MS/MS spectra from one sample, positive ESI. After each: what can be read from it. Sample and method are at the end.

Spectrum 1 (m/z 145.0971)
strong (>30%): 85.0284 [C4H5O2+ (C2H8N2 lost)] 99.0440 [C5H7O2+ (CH6N2 lost)] 95.0127
medium (5-30%): 71.0490 [C4H7O+ (C2H6N2O lost)] 61.0286 [C2H5O2+ (C4H8N2 lost)] 57.0339 [C3H5O+ (C3H8N2O lost)] 127.0390 113.0236 82.0650 [C5H8N+ (CH5NO2 lost)] 71.0127 [C3H3O2+ (C3H10N2 lost)]
Interpretation: Likely formula C6H12N2O2 ([M+H]+, ion C6H13N2O2+). (p = 0.92). It comes off at 14 s.

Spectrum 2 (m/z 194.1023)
strong (>30%): 158.0811 [C7H12NO3+ (2 H2O lost)] 176.0916 [C7H14NO4+ (H2O lost)] 158.0269 86.0600 [C4H8NO+] 130.0321 112.0215 100.0215
medium (5-30%): 146.0269 74.0600 [C3H8NO+] 179.9906
Interpretation: Likely formula C7H15NO5 ([M+H]+, ion C7H16NO5+). (p = 0.99). It comes off at 21 s.
Candidates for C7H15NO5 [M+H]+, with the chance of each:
- N-Methylglucosamine, CNC(C=O)C(O)C(O)C(O)CO, p=0.10
- O=CC(NCCO)C(O)C(O)CO (in silico), p=0.10
- RefChem:934833, CNC1C(O)OC(CO)C(O)C1O, p=0.05
- not listed, p=0.75

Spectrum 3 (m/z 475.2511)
strong (>30%): 72.0808 [C4H10N+] 84.0444 [C4H6NO+] 154.0974 [C7H12N3O+] 74.0600 [C3H8NO+] 83.0603 [C4H7N2+] 155.0815 [C7H11N2O2+]
medium (5-30%): 457.2401 [C19H33N6O7+ (H2O lost)] 173.1284 [C8H17N2O2+] 200.1030 [C8H14N3O3+] 182.0925 [C8H12N3O2+]
Interpretation: Likely formula C19H34N6O8 ([M+H]+, ion C19H35N6O8+). Class: Carboxylic acids and derivatives. (p = 0.99). It comes off at 36 s.
Candidates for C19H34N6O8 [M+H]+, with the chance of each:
- CC(NC(=O)C(N)CCC(N)=O)C(=O)NC(C(=O)NC(C(=O)NCC(=O)O)C(C)C)C(C)O, p=0.47
- not listed, p=0.53

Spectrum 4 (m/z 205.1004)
strong (>30%): 60.0810 [C3H10N+] 100.0215 [C4H6NS+] 146.0270 [C5H8NO2S+ (C3H9N lost)]
medium (5-30%): 205.1005 [C8H17N2O2S+ precursor] 120.0807 [C8H10N+ (H7NO2S lost)] 84.0807 [C5H10N+] 60.0446 [C2H6NO+] 70.0652 [C4H8N+]
weak (<5%): 85.0283 [C4H5O2+] 118.0321 [C4H8NOS+ (C4H9NO lost)]
Interpretation: Ion formula probably C8H17N2O2S+. Class: Carboxylic acids and derivatives. (p = 0.69). It comes off at 38 s.
Candidates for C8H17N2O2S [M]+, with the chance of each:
- C[N+](C)(C)CC1NC(C(=O)O)CS1 (in silico), p=0.17
- not listed, p=0.83

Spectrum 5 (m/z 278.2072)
strong (>30%): 278.2075 [C12H28N3O4+ precursor] 84.0807 [C5H10N+] 112.1120 [C7H14N+] 72.0808 [C4H10N+] 120.0807 [C8H10N+] 129.1385 [C7H17N2+]
medium (5-30%): 186.1124 [C9H16NO3+ (C3H12N2O lost)] 204.1228 [C9H18NO4+ (C3H10N2 lost)] 70.0652 [C4H8N+] 129.1021 [C6H13N2O+]
Interpretation: Likely formula C12H27N3O4 ([M+H]+, ion C12H28N3O4+). (p = 0.91). It comes off at 47 s.

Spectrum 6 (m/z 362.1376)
strong (>30%): 70.0652 [C4H8N+] 136.0617
medium (5-30%): 213.0867 [C9H13N2O4+] 152.0567 362.1379 [C14H24N3O6S+ precursor] 86.0963 [C5H12N+] 97.0283 [C5H5O2+] 185.0918 [C8H13N2O3+] 72.0807 [C4H10N+] 113.0596 [C6H9O2+]
Interpretation: Likely formula C14H23N3O6S ([M+H]+, ion C14H24N3O6S+). (p = 0.96). It comes off at 48 s.
Candidates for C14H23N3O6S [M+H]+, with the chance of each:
- Pro-Asp-Met, CSCCC(NC(=O)C(CC(=O)O)NC(=O)C1CCCN1)C(=O)O, p=0.50
- not listed, p=0.50

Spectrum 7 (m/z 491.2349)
strong (>30%): 86.0964 [C5H12N+]
medium (5-30%): 261.1445 [C11H21N2O5+] 148.0602 [C5H10NO4+] 84.0443 [C4H6NO+] 140.0704 [C7H10NO2+] 326.1713 [C15H24N3O5+] 308.1599 [C15H22N3O4+] 102.0549 [C4H8NO2+] 188.0707 [C11H10NO2+] 213.0866 [C9H13N2O4+]
Interpretation: Likely formula C20H34N4O10 ([M+H]+, ion C20H35N4O10+). Class: Polypeptides. (p = 0.99). It comes off at 69 s.

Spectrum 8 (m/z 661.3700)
strong (>30%): 143.1178 [C7H15N2O+] 87.0552 [C3H7N2O+] 86.0964 [C5H12N+] 661.3693 [C28H53N8O8S+ precursor] 84.0807 [C5H10N+]
medium (5-30%): 171.1127 [C8H15N2O2+] 285.1555 [C12H21N4O4+] 72.0808 [C4H10N+] 186.1236 [C8H16N3O2+] 129.1021 [C6H13N2O+]
Interpretation: Likely formula C28H52N8O8S ([M+H]+, ion C28H53N8O8S+). Class: Carboxylic acids and derivatives. (p = 0.91). It comes off at 130 s.

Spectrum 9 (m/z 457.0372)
strong (>30%): 281.0048 [C11H9N2O3S2+] 234.9994
medium (5-30%): 70.0652 [C4H8N+] 177.0117 [C8H5N2OS+] 457.0370 [C17H17N2O9S2+ precursor] 86.0964 193.9730 58.9953 [C2H3S+] 173.0921
weak (<5%): 86.9899 [C3H3OS+]
Interpretation: Likely formula C17H16N2O9S2 ([M+H]+, ion C17H17N2O9S2+). Class: Carboxylic acids and derivatives. (p = 0.99). It comes off at 136 s.
Candidates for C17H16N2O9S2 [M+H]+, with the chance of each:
- O=C(O)C1CSC(c2nc3ccc(OC4OC(C(=O)O)C(O)C(O)C4O)cc3s2)=N1, p=0.30
- O=C(OC1OC(C(=O)O)C(O)C(O)C1O)C1CSC(c2nc3ccc(O)cc3s2)=N1 (in silico), p=0.09
- O=COC1OC(Oc2ccc3nc(C4=NC(C(=O)O)CS4)sc3c2)C(O)C(O)C1O, p=0.06
- not listed, p=0.55

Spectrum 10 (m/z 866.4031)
strong (>30%): 120.0805 [C8H10N+]
medium (5-30%): 159.0913 [C10H11N2+] 84.0807 [C5H10N+] 866.4020 [C41H56N9O12+ precursor] 132.0805 [C9H10N+] 263.1022 [C13H15N2O4+] 130.0860 [C6H12NO2+] 170.0597 [C11H8NO+] 130.0650 [C9H8N+]
weak (<5%): 129.1020 [C6H13N2O+]
Interpretation: Likely formula C41H55N9O12 ([M+H]+, ion C41H56N9O12+). Class: Polypeptides. (p = 0.91). It comes off at 139 s.
Candidates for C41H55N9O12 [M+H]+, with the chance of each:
- CC(=O)NC(C)C(=O)NC(Cc1ccccc1)C(=O)NC(CC(=O)O)C(=O)NCC(=O)NC(C(=O)NC(Cc1c[nH]c2ccccc12)C(=O)NC(CCCCN)C(=O)O)C(C)O (in silico), p=0.12
- not listed, p=0.88

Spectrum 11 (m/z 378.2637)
strong (>30%): 378.2640 [C22H36NO4+ precursor] 152.1071 [C9H14NO+]
medium (5-30%): 138.0915 [C8H12NO+]
weak (<5%): 86.0965 [C5H12N+] 178.1227 [C11H16NO+] 120.0809 [C8H10N+] 110.0713 70.0652 [C4H8N+] 208.1334 [C12H18NO2+] 84.0809 [C5H10N+]
Interpretation: Formula only (level 4): ion C22H36NO4+; adduct uncertain. It comes off at 147 s.

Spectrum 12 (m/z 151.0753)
strong (>30%): 151.0753 [C9H11O2+ precursor] 123.0805 [C8H11O+ (CO lost)]
medium (5-30%): 95.0856 [C7H11+ (C2O2 lost)] 67.0544 [C5H7+ (C4H4O2 lost)] 105.0699 [C8H9+ (CH2O2 lost)] 93.0699 [C7H9+ (C2H2O2 lost)] 110.0350 81.0699 [C6H9+ (C3H2O2 lost)] 133.0509 108.0563 [C7H8O+•]
Interpretation: Ion formula C9H11O2+; adduct and structure open. (p = 1.00). It comes off at 154 s.

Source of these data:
Source: Mus musculus
Acquired on: Q Exactive
Sample: time: 89 days post infection; distance from anus: 15 cm; treatment: Trypanosoma cruzi infection; setting: ileum; health: Chagas disease; method: C8 reverse phase, positive mode, Q Exactive ddMS2; material: small intestine tissue
Study: Mice GIMap Small-Intestine Positive
